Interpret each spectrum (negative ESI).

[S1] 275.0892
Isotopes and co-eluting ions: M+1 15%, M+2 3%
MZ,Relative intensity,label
41.998,7.2,CNO-
78.961,20.7,
82.031,22.7,
84.047,10.7,
96.972,7.2,
101.070,7.2,
102.057,97.6,C4H8NO2-
109.039,7.2,
109.081,7.2,
127.053,32.5,C5H7N2O2-
128.036,100.0,C5H6NO3-
146.047,49.5,C5H8NO4-
148.968,14.3,
169.099,10.7,C8H13N2O2-
Annotation: Ion formula C10H15N2O7-; adduct and structure open. Class: Carboxylic acids and derivatives. Estimated probability 1.00. Eluted at 7.8 min.

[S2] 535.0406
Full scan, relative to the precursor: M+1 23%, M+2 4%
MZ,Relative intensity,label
78.959,8.1,O3P-
96.968,4.9,
211.002,7.5,
290.964,4.0,
323.026,100.0,
384.981,10.4,
535.034,15.4,C14H21N2O16P2- (precursor)
Annotation: C14H21N2O16P2-; most likely C14H22N2O16P2 as [M-H]-. No structure assigned. Class: Pyrimidine nucleotides. Estimated probability 1.00. Eluted at 7.4 min.
Candidates for C14H22N2O16P2 [M-H]-, with the chance of each: UDP-xylose, O=c1nc(O)ccn1C1OC(COP(=O)(O)OP(=O)(O)OC2OCC(O)C(O)C2O)C(O)C1O (0.30); O=c1ccn(C2OC(COP(=O)(O)OP(=O)(O)OC3OC(CO)C(O)C3O)C(O)C2O)c(=O)[nH]1 (0.21); Uridine 5'-(alpha-apio-furanosyl pyrophosphate), O=c1ccn(C2OC(COP(=O)(O)OP(=O)(O)OC3OCC(O)(CO)C3O)C(O)C2O)c(=O)[nH]1 (0.07); O=c1ccn(C2OC(COP(=O)(O)OP(=O)(O)OCC3OC(O)C(O)C3O)C(O)C2O)c(=O)[nH]1 (0.03); none of these (0.39)

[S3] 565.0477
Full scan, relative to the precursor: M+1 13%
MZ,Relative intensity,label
78.957,3.1,
241.011,4.3,
320.976,3.2,
323.026,100.0,
384.984,4.7,C9H11N2O11P2-
565.047,31.0,C15H23N2O17P2- (precursor)
Annotation: Putatively Uridine diphosphate glucose (C15H24N2O17P2, [M-H]-): O=c1ccn(C2OC(COP(=O)(O)OP(=O)(O)OC3OC(CO)C(O)C(O)C3O)C(O)C2O)c(=O)[nH]1 Regioisomers cannot be ruled out by MS2. Compound class: Nucleosides, nucleotides, and analogues > Pyrimidine nucleotides. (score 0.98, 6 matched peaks). Eluted at 7.5 min.

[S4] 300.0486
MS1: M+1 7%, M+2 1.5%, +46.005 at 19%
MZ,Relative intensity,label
78.958,100.0,O3P-
96.971,27.1,H2O4P-
Annotation: Ion formula C8H15NO9P-; adduct and structure open. Class: Organooxygen compounds. Possibly formed in the source. Estimated probability 1.00. Eluted at 7.7 min.

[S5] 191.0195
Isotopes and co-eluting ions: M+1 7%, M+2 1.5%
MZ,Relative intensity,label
41.006,4.8,
41.042,4.8,
43.022,4.8,
57.038,15.4,
67.019,25.3,C4H3O-
72.995,3.2,
73.031,4.8,
78.963,4.8,
85.031,53.4,
87.013,99.4,
99.014,3.2,
111.009,100.0,C5H3O3- loss of CH4O4
120.980,3.2,
Annotation: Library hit: Citric acid; C6H8O7; [M-H]-; O=C(O)CC(O)(CC(=O)O)C(=O)O. (Organic acids and derivatives / Carboxylic acids and derivatives). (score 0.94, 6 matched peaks). Eluted at 7.9 min.

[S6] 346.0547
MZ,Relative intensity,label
78.959,100.0,O3P-
96.969,30.3,H2O4P-
134.048,11.1,
150.982,10.2,
211.002,5.2,
Annotation: [M-H]- of adenosine 5'-monophosphate (C10H14N5O7P); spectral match. Nc1ncnc2c1ncn2C1OC(COP(=O)(O)O)C(O)C1O Could also be 3'-AMP (Nc1ncnc2c1ncn2C1OC(CO)C(OP(=O)(O)O)C1O). Eluted at 7.4 min.

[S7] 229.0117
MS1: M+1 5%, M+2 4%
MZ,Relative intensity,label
78.959,100.0,O3P-
96.971,24.4,H2O4P-
138.980,4.6,C2H4O5P- loss of C3H6O3
Annotation: Ion formula C5H10O8P-; adduct and structure open. Estimated probability 1.00. Eluted at 7.5 min.

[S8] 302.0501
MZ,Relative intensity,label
110.024,100.0,C5H4NO2-
111.008,3.1,
128.036,11.4,C5H6NO3-
Annotation: C11H12NO9-; most likely C11H13NO9 as [M-H]-. No structure assigned. Class: Carboxylic acids and derivatives. Estimated probability 0.97. Eluted at 8.1 min.
Candidates for C11H13NO9 [M-H]-, with the chance of each: O=C(O)CCC(C(=O)O)N1C(=O)CC(O)(CC(=O)O)C1=O (0.12); O=C(O)C=C(CC(=O)NC(CCC(=O)O)C(=O)O)C(=O)O (in silico) (0.11); none of these (0.77)

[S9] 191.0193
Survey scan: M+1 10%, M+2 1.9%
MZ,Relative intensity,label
41.003,8.8,C2HO-
41.036,4.4,
41.045,4.4,
43.020,6.6,
57.037,16.4,
67.018,19.0,C4H3O-
78.963,6.6,
85.029,32.0,C4H5O2-
87.008,100.0,C3H3O3-
111.009,75.0,C5H3O3- loss of CH4O4
Annotation: C6H8O7, seen as [M-H]-. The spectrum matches Citric acid, O=C(O)CC(O)(CC(=O)O)C(=O)O (MSI level 2). Regioisomers cannot be ruled out by MS2. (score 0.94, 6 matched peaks). Eluted at 7.8 min.

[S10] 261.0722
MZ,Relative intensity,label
71.013,29.5,C3H3O2-
78.957,47.5,
84.043,17.7,
88.042,63.1,C3H6NO2-
96.971,53.8,
98.973,17.7,
101.070,82.6,
102.057,29.5,C4H8NO2-
113.036,68.7,C4H5N2O2-
127.051,100.0,C5H7N2O2-
128.035,45.9,C5H6NO3-
132.028,29.5,
145.064,44.2,
146.047,23.6,C5H8NO4-
Annotation: Ion formula C9H13N2O7-; adduct and structure open. Class: Carboxylic acids and derivatives. Estimated probability 1.00. Eluted at 7.8 min.

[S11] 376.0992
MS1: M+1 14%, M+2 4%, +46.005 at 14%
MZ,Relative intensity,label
71.012,12.7,
78.958,38.2,
96.005,12.7,
96.964,12.7,
96.975,12.7,
101.069,12.7,
109.039,25.5,
114.017,12.7,
115.002,25.5,
127.049,25.5,
128.033,25.5,
128.046,25.5,C4H6N3O2-
132.031,38.2,C4H6NO4-
145.065,100.0,C10H9O-
Annotation: C13H18N3O10-; most likely C13H19N3O10 as [M-H]-. No structure assigned. Estimated probability 0.93. Eluted at 8.2 min.
Candidates for C13H19N3O10 [M-H]-, with the chance of each: Glu-Asp-Asp, NC(CCC(=O)O)C(=O)NC(CC(=O)O)C(=O)NC(CC(=O)O)C(=O)O (0.19); NC(CCC(=O)NC(CC(=O)O)C(=O)NC(CC(=O)O)C(=O)O)C(=O)O (in silico) (0.16); none of these (0.65)

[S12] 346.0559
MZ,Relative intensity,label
78.958,100.0,O3P-
96.968,26.3,
134.047,13.6,
150.983,9.1,
211.006,3.4,
346.055,3.3,C10H13N5O7P- (precursor)
Annotation: [M-H]- of adenosine 5'-monophosphate (C10H14N5O7P); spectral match. Nc1ncnc2c1ncn2C1OC(COP(=O)(O)O)C(O)C1O The isomer 3'-AMP (Nc1ncnc2c1ncn2C1OC(CO)C(OP(=O)(O)O)C1O) fits about as well. Class: Nucleosides, nucleotides, and analogues / Purine nucleotides. Eluted at 7.4 min.

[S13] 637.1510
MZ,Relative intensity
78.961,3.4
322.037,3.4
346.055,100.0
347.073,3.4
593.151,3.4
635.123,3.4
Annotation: C21H30N6O15P-; most likely C21H31N6O15P as [M-H]-. No structure assigned. Class: Purine nucleotides. Estimated probability 0.94. Eluted at 7.5 min.
Candidates for C21H31N6O15P [M-H]-, with the chance of each: CC(=O)NC1C(O)CC(OP(=O)(O)OCC2OC(n3cnc4c(N)ncnc43)C(O)C2O)(C(=O)O)OC1C(O)C(O)CO (in silico) (0.17); none of these (0.83)

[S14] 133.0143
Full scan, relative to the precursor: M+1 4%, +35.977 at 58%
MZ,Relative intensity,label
41.006,31.0,
43.020,46.5,
44.999,15.5,CHO2- loss of C3H4O3
59.016,31.0,
71.014,100.0,C3H3O2- loss of CH2O3
72.996,46.5,
78.957,15.5,
115.009,15.5,
Annotation: Level 2: Malic acid | C4H6O5 | [M-H]- | C(=O)(O)CC(O)C(=O)O. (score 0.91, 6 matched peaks). Eluted at 7.5 min.

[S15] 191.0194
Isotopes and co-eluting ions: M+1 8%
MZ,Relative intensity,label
41.002,4.6,C2HO-
43.019,7.4,
57.033,29.9,
67.020,27.3,C4H3O-
78.958,7.8,
85.030,43.6,C4H5O2-
87.011,87.3,
96.971,3.2,
111.008,100.0,C5H3O3- loss of CH4O4
Annotation: C6H8O7, seen as [M-H]-. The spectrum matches Citric acid, O=C(O)CC(O)(CC(=O)O)C(=O)O (MSI level 2). Class: Carboxylic acids and derivatives. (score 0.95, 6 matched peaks). Eluted at 8.0 min.

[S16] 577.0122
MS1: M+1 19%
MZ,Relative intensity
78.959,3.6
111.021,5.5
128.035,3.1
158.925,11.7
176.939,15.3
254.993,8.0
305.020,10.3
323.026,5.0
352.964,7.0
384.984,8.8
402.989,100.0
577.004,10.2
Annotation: C15H19N2O18P2-; most likely C15H20N2O18P2 as [M-H]-. No structure assigned. Class: Pyrimidine nucleotides. Estimated probability 0.98. Eluted at 8.2 min.
Candidates for C15H20N2O18P2 [M-H]-, with the chance of each: O=C(O)C1OC(OP(=O)(O)OP(=O)(O)OCC2OC(n3ccc(=O)[nH]c3=O)C(O)C2O)C(O)C(O)C1=O (in silico) (0.11); none of these (0.89)

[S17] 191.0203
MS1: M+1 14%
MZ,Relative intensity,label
41.042,8.8,
43.019,5.9,
57.037,19.5,
59.016,5.9,
67.020,25.4,C4H3O-
69.059,5.9,
78.960,8.8,
85.031,46.4,
87.008,50.0,C3H3O3-
111.009,100.0,C5H3O3- loss of CH4O4
Annotation: Citric acid, C6H8O7, [M-H]-, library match (level 2). SMILES C(C(=O)O)C(O)(CC(=O)O)C(=O)O. Belongs to Carboxylic acids and derivatives. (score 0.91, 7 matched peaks). Eluted at 7.7 min.

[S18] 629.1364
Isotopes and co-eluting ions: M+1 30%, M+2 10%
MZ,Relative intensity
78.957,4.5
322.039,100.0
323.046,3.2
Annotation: C20H30N4O17P-; most likely C20H31N4O17P as [M-H]-. No structure assigned. Estimated probability 0.98. Eluted at 7.7 min.
Candidates for C20H31N4O17P [M-H]-, with the chance of each: CMP-N-glycoloyl-beta-neuraminic acid, Nc1ccn(C2OC(COP(=O)(O)OC3(C(=O)O)CC(O)C(NC(=O)CO)C(C(O)C(O)CO)O3)C(O)C2O)c(=O)n1 (0.49); Nc1ccn(C2OC(COP(=O)(O)OCC(O)C(O)C3OC(O)(C(=O)O)CC(O)C3NC(=O)CO)C(O)C2O)c(=O)n1 (0.04); CC(=O)NC1C(O)CC(OOP(=O)(O)OCC2OC(n3ccc(N)nc3=O)C(O)C2O)(C(=O)O)OC1C(O)C(O)CO (0.03); none of these (0.44)

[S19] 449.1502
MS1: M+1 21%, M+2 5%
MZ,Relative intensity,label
88.043,39.0,
113.036,81.9,C4H5N2O2-
115.002,20.6,
132.031,100.0,C4H6NO4-
168.028,12.5,
185.050,10.0,
196.070,29.7,
213.099,72.3,
214.079,12.5,
229.046,91.1,C8H9N2O6-
316.111,18.8,
329.107,42.9,
334.128,15.6,
449.155,79.7,C16H25N4O11- (precursor)
Annotation: C16H25N4O11-; most likely C16H26N4O11 as [M-H]-. No structure assigned. Estimated probability 0.98. Eluted at 7.8 min.
Candidates for C16H26N4O11 [M-H]-, with the chance of each: CC(=O)NC1C(NC(=O)CC(N)C(=O)NC(CC(=O)O)C(=O)O)OC(CO)C(O)C1O (in silico) (0.12); none of these (0.88)

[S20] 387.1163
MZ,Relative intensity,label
62.965,3.1,
78.961,45.4,
96.969,100.0,H2O4P-
126.057,10.1,C6H8NO2-
181.105,4.1,
191.019,3.1,
199.112,11.8,C7H20O4P-
271.133,4.1,C10H24O6P-
289.137,5.6,
387.121,3.1,C12H24N2O10P- (precursor)
Annotation: C12H24N2O10P-; most likely C12H25N2O10P as [M-H]-. No structure assigned. Estimated probability 0.95. Eluted at 8.0 min.

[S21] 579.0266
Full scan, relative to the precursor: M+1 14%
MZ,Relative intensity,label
111.020,3.0,C4H3N2O2-
158.925,3.4,
254.991,21.6,
305.018,5.0,
323.028,41.3,
384.984,5.5,
402.994,100.0,C9H13N2O12P2-
579.027,44.2,C15H21N2O18P2- (precursor)
Annotation: Neutral formula C15H22N2O18P2 ([M-H]-); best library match Uridine 5'-diphosphoglucuronic acid, SMILES O=C(O)C1OC(OP(=O)(O)OP(=O)(O)OCC2OC(n3ccc(=O)[nH]c3=O)C(O)C2O)C(O)C(O)C1O. No standard was run, so an isomer is possible. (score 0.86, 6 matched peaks). Eluted at 8.0 min.

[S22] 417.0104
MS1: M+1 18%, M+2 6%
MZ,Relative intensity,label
78.958,100.0,O3P-
96.968,87.7,
110.992,15.8,
111.020,48.1,C4H3N2O2-
128.033,15.8,
158.927,26.3,
167.046,10.5,C7H7N2O3-
168.984,10.5,
172.937,15.8,
192.987,26.3,
195.082,15.8,
211.000,15.8,
304.978,26.3,
402.092,15.8,
Annotation: C10H15N2O12P2-; most likely C10H16N2O12P2 as [M-H]-. No structure assigned. Estimated probability 0.95. Eluted at 7.7 min.
Candidates for C10H16N2O12P2 [M-H]-, with the chance of each: COP(=O)(O)OP(=O)(O)OCC1OC(n2ccc(=O)[nH]c2=O)C(O)C1O (0.28); COP(=O)(O)OC1C(COP(=O)(O)O)OC(n2ccc(=O)[nH]c2=O)C1O (0.07); Cc1cn(C2OC(COP(=O)(O)OP(=O)(O)O)C(O)C2O)c(=O)[nH]c1=O (0.05); CC1(O)C(O)C(COP(=O)(O)OP(=O)(O)O)OC1n1ccc(=O)[nH]c1=O (0.05); O=c1ccn(C2OC(COP(=O)(O)OP(=O)(O)O)C(CO)C2O)c(=O)[nH]1 (0.05); none of these (0.50)

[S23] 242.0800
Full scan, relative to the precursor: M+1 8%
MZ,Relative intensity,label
59.014,100.0,C2H3O2-
78.959,90.7,O3P-
168.044,4.0,C4H11NO4P- loss of C3H6O2
Annotation: Ion formula C7H17NO6P-; adduct and structure open. Estimated probability 0.95. Eluted at 8.2 min.
Candidates for C7H18NO6P [M-H]-, with the chance of each: CN(C)CCOP(=O)(O)OCC(O)CO (0.10); none of these (0.90)

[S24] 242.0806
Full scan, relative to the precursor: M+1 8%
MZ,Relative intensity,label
59.014,100.0,C2H3O2-
78.958,89.6,O3P-
87.012,4.7,
111.011,4.3,
168.046,3.3,
Annotation: Ion formula C7H17NO6P-; adduct and structure open. Estimated probability 0.95. Eluted at 8.2 min.
Candidates for C7H18NO6P [M-H]-, with the chance of each: CN(C)CCOP(=O)(O)OCC(O)CO (0.10); none of these (0.90)

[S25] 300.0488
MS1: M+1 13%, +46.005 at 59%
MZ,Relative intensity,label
78.959,100.0,O3P-
96.971,35.6,H2O4P-
Annotation: C8H15NO9P-; most likely C8H16NO9P as [M-H]-. No structure assigned. Estimated probability 0.97. Eluted at 8.2 min.
Candidates for C8H16NO9P [M-H]-, with the chance of each: N-Acetyl-glucosamine 1-phosphate, CC(=O)NC1C(OP(=O)(O)O)OC(CO)C(O)C1O (0.06); N-Acetyl-D-Glucosamine 6-Phosphate, CC(=O)NC1C(O)OC(COP(=O)(O)O)C(O)C1O (0.06); none of these (0.88)

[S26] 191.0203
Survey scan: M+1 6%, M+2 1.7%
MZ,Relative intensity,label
41.002,6.9,C2HO-
41.040,5.2,
43.020,6.8,
57.035,22.3,C3H5O-
67.020,23.7,C4H3O-
85.030,47.1,C4H5O2-
87.008,100.0,C3H3O3-
111.009,82.2,C5H3O3- loss of CH4O4
Annotation: Neutral formula C6H8O7 ([M-H]-); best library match Citric acid, SMILES O=C(O)CC(O)(CC(=O)O)C(=O)O. Compound class: Organic acids and derivatives / Carboxylic acids and derivatives. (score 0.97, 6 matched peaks). Eluted at 8.2 min.

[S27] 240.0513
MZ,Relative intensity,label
41.998,4.4,CNO-
110.024,100.0,C5H4NO2-
Annotation: Ion formula C10H10NO6-; adduct and structure open. Estimated probability 0.99. Eluted at 8.1 min.

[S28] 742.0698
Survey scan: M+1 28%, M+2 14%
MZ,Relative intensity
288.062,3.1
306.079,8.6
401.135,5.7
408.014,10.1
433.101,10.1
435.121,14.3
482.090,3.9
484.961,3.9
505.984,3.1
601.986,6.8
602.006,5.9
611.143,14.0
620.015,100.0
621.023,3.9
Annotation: No annotation. Eluted at 8.1 min.

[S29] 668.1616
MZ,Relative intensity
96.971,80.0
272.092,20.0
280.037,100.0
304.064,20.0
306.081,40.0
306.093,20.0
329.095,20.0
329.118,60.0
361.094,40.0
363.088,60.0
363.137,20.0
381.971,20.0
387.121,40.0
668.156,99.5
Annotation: No confident match or formula. Eluted at 8.2 min.

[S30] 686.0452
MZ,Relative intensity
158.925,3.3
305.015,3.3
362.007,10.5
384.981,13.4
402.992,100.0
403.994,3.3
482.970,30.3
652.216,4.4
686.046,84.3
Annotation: C17H27N3O20P3-; most likely C17H28N3O20P3 as [M-H]-. No structure assigned. Estimated probability 0.92. Eluted at 8.2 min.
Candidates for C17H28N3O20P3 [M-H]-, with the chance of each: CC(=O)NC1C(OP(=O)(O)OP(=O)(O)OCC2OC(n3ccc(=O)[nH]c3=O)C(O)C2O)OC(CO)C(O)C1OP(=O)(O)O (0.16); CC(=O)NC1C(OP(=O)(O)OP(=O)(O)OP(=O)(O)OCC2OC(n3ccc(=O)[nH]c3=O)C(O)C2O)OC(CO)C(O)C1O (in silico) (0.15); CC(=O)NC1C(OP(=O)(O)OP(=O)(O)OCC2OC(n3ccc(=O)[nH]c3=O)C(O)C2O)OC(COP(=O)(O)O)C(O)C1O (0.06); none of these (0.63)

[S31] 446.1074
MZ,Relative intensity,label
78.959,39.0,O3P-
96.968,14.1,
131.038,11.3,
172.072,8.5,
178.884,16.2,
180.991,14.1,C4H6O6P-
210.996,5.6,
225.021,100.0,
226.038,5.6,
243.025,24.1,
285.041,8.5,
300.044,8.5,
345.063,8.5,
446.102,46.8,C14H25NO13P- (precursor)
Annotation: C14H25NO13P-; most likely C14H26NO13P as [M-H]-. No structure assigned. Class: Organooxygen compounds. Estimated probability 0.93. Eluted at 7.7 min.

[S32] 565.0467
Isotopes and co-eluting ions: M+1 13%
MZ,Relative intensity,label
78.958,3.6,O3P-
241.012,8.3,
320.979,4.1,
323.034,100.0,
384.984,8.9,C9H11N2O11P2-
565.048,57.9,C15H23N2O17P2- (precursor)
Annotation: C15H24N2O17P2, seen as [M-H]-. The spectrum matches Uridine diphosphate glucose, O=c1ccn(C2OC(COP(=O)(O)OP(=O)(O)OC3OC(CO)C(O)C(O)C3O)C(O)C2O)c(=O)[nH]1 (MSI level 2). No standard was run, so an isomer is possible. Eluted at 7.5 min.

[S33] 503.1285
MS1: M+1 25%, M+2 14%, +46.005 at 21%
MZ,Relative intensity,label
78.962,22.7,
96.968,21.4,
111.018,3.6,
168.989,14.3,
180.989,10.7,
199.000,7.1,
264.022,7.1,
273.043,7.1,C13H10N2O3P-
282.031,38.9,
300.049,100.0,C8H15NO9P-
323.038,7.1,
342.057,7.1,
402.069,7.1,
485.118,7.1,C16H26N2O13P- loss of H2O
Annotation: C16H28N2O14P-; most likely C16H29N2O14P as [M-H]-. No structure assigned. Class: Organooxygen compounds. Estimated probability 0.93. Eluted at 7.7 min.
Candidates for C16H29N2O14P [M-H]-, with the chance of each: diacetylchitobiose-6'-phosphate, CC(=O)NC1C(O)OC(CO)C(OC2OC(COP(=O)(O)O)C(O)C(O)C2NC(C)=O)C1O (0.08); alpha-ManpAc-(1-P-6)-ManpAc, CC(=O)NC1C(O)OC(COP(=O)(O)OC2OC(CO)C(O)C(O)C2NC(C)=O)C(O)C1O (0.05); none of these (0.87)

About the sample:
Organism: Homo sapiens
Mass spectrometer: ABI Sciex 6600 TripleTOF
Material: Cultured cells
Strain: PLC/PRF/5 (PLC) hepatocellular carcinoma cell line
Genotype: circLARP2 knockout
This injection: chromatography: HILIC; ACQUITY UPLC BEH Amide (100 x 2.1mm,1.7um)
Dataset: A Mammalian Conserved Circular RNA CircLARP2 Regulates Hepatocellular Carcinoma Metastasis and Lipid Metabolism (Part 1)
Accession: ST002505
